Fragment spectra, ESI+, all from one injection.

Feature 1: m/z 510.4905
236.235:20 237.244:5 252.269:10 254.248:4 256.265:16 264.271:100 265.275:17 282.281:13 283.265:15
Cer 18:1;O2/14:0, C32H63NO3, [M+H]+; ceramide by its class-specific fragments. Observed at 10.3 min.
Peak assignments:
252.269 = C17H34N+
254.248 = C16H32NO+
256.265 = C16H34NO+
264.271 = C18H34N+
282.281 = C18H36NO+
283.265 = C18H35O2+

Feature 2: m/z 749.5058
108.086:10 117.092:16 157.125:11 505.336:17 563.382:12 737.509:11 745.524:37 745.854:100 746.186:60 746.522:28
No confident match or formula. Observed at 10.4 min.

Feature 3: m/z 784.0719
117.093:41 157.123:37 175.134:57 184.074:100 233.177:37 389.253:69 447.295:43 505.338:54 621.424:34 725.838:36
No annotation. Observed at 9.7 min.

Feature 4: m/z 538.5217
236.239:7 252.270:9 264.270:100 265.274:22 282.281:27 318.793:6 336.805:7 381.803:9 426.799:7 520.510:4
ceramide; Cer 18:1;O2/16:0; C34H67NO3; [M+H]+. Observed at 10.9 min.
Peak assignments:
236.239 = C16H30N+
252.270 = C17H34N+
264.270 = C18H34N+
282.281 = C18H36NO+
520.510 = C34H66NO2+ (H2O lost)

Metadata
Species: Homo sapiens
Instrument: maXis
Preparation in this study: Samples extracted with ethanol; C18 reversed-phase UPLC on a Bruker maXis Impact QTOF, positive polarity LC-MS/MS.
Method: C18 RP-UPLC maXis Impact positive mode
Clinical group: healthy late preterm infant
Material: feces
Repository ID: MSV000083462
